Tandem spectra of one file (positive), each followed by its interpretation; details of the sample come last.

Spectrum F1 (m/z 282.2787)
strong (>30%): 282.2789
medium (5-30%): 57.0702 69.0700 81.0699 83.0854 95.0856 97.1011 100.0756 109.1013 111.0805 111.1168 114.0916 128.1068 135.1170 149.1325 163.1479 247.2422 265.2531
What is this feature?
C18H35NO, seen as [M+H]+: FA 18:1 amide. Observed at 881 s.
Assigned peaks: 282.2789: precursor | 265.2531: C18H33O+ (NH3 lost) | 247.2422: C18H31+ (H2O + NH3 lost) | 149.1325: C11H17+ | 135.1170: C10H15+ | 128.1068: C7H14NO+ | 114.0916: C6H12NO+ | 111.1168: C8H15+ | 111.0805: C7H11O+ | 109.1013: C8H13+ | 100.0756: C5H10NO+ | 97.1011: C7H13+ | 95.0856: C7H11+ | 83.0854: C6H11+ | 81.0699: C6H9+ | 69.0700: C5H9+ | 57.0702: C4H9+

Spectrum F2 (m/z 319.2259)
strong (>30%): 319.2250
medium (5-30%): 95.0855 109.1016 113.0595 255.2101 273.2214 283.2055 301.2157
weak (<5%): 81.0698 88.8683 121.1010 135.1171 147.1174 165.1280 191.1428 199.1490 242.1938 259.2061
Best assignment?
Ion C20H31O3+, likely [M+H]+ of C20H30O3; structure open. Class: Prenol lipids. (p = 0.91). Observed at 872 s.
Candidates for C20H30O3 [M+H]+, with the chance of each: 48% Steviol, C=C1CC23CCC4C(C)(C(=O)O)CCCC4(C)C2CCC1(O)C3 | 29% Isosteviol, CC12CCC3C(CCC4C(C)(C(=O)O)CCCC34C)(CC1=O)C2 | 4% CC12CCC3C(CCC4C(C)(C(=O)O)CCCC43C)(C1)C(=O)C2 | 4% C=C1CC23CCC4C(C(=O)O)CCCC4(C)C2CCC1(O)CC3 | 15% none of these
Assigned peaks: 319.2250: precursor | 301.2157: C20H29O2+ (H2O lost) | 283.2055: C20H27O+ (2 H2O lost) | 273.2214: C19H29O+ (CH2O2 lost) | 259.2061: C18H27O+ (C2H4O2 lost) | 255.2101: C19H27+ (CH2O2 + H2O lost) | 191.1428: C13H19O+ | 165.1280: C11H17O+ | 147.1174: C11H15+ | 135.1171: C10H15+ | 121.1010: C9H13+ | 113.0595: C6H9O2+ | 109.1016: C8H13+ | 95.0855: C7H11+ | 81.0698: C6H9+

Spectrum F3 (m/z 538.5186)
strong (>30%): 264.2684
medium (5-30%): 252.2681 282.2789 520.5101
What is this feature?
ceramide; Cer 18:1;O2/16:0; C34H67NO3; [M+H]+. Observed at 930 s.
Assigned peaks: 520.5101: C34H66NO2+ (H2O lost) | 282.2789: C18H36NO+ | 264.2684: C18H34N+ | 252.2681: C17H34N+

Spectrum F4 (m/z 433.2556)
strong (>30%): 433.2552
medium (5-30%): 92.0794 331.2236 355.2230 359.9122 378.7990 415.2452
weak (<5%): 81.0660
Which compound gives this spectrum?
The ion is C23H38NaO6+. (p = 0.91). Observed at 870 s.
Assigned peaks: 433.2552: precursor | 415.2452: C23H36NaO5+ (H2O lost) | 355.2230: C21H32NaO3+ (C2H6O3 lost) | 331.2236: C19H32NaO3+

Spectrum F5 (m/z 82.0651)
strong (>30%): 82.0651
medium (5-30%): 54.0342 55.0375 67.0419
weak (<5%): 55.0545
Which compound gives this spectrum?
Ion C5H8N+, likely [M+H]+ of C5H7N; structure open. (p = 0.91). Observed at 931 s.
Assigned peaks: 82.0651: precursor | 55.0545: C4H7+ (HCN lost) | 54.0342: C3H4N+ (C2H4 lost)

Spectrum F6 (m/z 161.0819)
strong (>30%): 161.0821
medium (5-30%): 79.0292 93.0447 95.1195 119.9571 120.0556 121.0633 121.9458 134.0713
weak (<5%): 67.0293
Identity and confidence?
The ion is C8H9N4+. (p = 1.00). Observed at 903 s.
Assigned peaks: 161.0821: precursor | 134.0713: C7H8N3+ (HCN lost) | 121.0633: C6H7N3+• | 120.0556: C6H6N3+ (C2H3N lost) | 93.0447: C5H5N2+ (C3H4N2 lost) | 79.0292: C4H3N2+ (C4H6N2 lost) | 67.0293: C3H3N2+ (C5H6N2 lost)

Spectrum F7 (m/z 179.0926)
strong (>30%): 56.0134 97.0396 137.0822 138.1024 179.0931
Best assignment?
Ion C8H11N4O+, likely [M+H]+ of C8H10N4O; structure open. (p = 0.92). Observed at 932 s.
Assigned peaks: 179.0931: precursor | 137.0822: C6H9N4+ (C2H2O lost) | 97.0396: C4H5N2O+ (C4H6N2 lost) | 56.0134: C2H2NO+

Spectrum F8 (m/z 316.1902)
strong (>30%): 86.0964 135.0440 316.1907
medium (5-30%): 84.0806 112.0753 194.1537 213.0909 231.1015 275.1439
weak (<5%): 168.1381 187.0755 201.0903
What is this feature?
Formula C19H25NO3, ion [M+H]+. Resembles piperettine (O=C(CCCCC=Cc1ccc2c(c1)OCO2)N1CCCCC1) but not peak for peak; possibly an isomer. Observed at 860 s.
Assigned peaks: 316.1907: precursor | 231.1015: C14H15O3+ (C5H11N lost) | 213.0909: C14H13O2+ | 194.1537: C12H20NO+ | 187.0755: C12H11O2+ | 135.0440: C8H7O2+ | 112.0753: C6H10NO+ | 86.0964: C5H12N+ | 84.0806: C5H10N+

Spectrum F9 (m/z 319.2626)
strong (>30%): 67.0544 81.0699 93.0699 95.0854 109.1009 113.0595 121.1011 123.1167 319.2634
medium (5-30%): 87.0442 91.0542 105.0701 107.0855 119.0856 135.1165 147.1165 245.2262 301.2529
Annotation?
The ion is C21H35O2+. (p = 1.00). Observed at 854 s.
Assigned peaks: 319.2634: precursor | 301.2529: C21H33O+ (H2O lost) | 245.2262: C18H29+ (C3H6O2 lost) | 147.1165: C11H15+ | 135.1165: C10H15+ | 123.1167: C9H15+ | 121.1011: C9H13+ | 119.0856: C9H11+ | 113.0595: C6H9O2+ | 109.1009: C8H13+ | 107.0855: C8H11+ | 105.0701: C8H9+ | 95.0854: C7H11+ | 93.0699: C7H9+ | 91.0542: C7H7+ | 87.0442: C4H7O2+ | 81.0699: C6H9+ | 67.0544: C5H7+

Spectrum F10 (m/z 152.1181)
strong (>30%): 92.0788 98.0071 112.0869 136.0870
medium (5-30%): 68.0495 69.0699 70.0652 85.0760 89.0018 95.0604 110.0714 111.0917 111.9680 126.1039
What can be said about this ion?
Ion C8H14N3+, likely [M+H]+ of C8H13N3; structure open. (p = 0.93). Observed at 877 s.
Assigned peaks: 136.0870: C7H10N3+ (CH4 lost) | 112.0869: C5H10N3+ (C3H4 lost) | 111.0917: C6H11N2+ (C2H3N lost) | 110.0714: C5H8N3+ (C3H6 lost) | 95.0604: C5H7N2+ (C3H7N lost) | 85.0760: C4H9N2+ (C4H5N lost) | 70.0652: C4H8N+ (C4H6N2 lost) | 69.0699: C5H9+ (C3H5N3 lost) | 68.0495: C4H6N+ (C4H8N2 lost)

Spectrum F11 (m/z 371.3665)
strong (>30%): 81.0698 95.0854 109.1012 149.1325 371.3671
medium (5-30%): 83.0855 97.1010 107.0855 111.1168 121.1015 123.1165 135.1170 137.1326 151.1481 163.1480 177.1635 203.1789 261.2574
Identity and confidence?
The ion is C27H47+. (p = 1.00). Observed at 1062 s.
Assigned peaks: 371.3671: precursor | 261.2574: C19H33+ | 203.1789: C15H23+ | 177.1635: C13H21+ | 163.1480: C12H19+ | 151.1481: C11H19+ | 149.1325: C11H17+ | 137.1326: C10H17+ | 135.1170: C10H15+ | 123.1165: C9H15+ | 121.1015: C9H13+ | 111.1168: C8H15+ | 109.1012: C8H13+ | 107.0855: C8H11+ | 97.1010: C7H13+ | 95.0854: C7H11+ | 83.0855: C6H11+ | 81.0698: C6H9+

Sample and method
Sample origin: Homo sapiens
Preparation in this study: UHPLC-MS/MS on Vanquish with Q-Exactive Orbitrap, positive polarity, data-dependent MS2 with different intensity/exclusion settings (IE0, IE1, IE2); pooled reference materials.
Sample: material: stool; method: LC-MS/MS positive, data-dependent MS2 setting IE1; extract: wet; treatment: omnivore diet
Data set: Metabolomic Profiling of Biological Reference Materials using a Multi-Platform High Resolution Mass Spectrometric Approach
Keywords: Metabolomics, Biofluid
MassIVE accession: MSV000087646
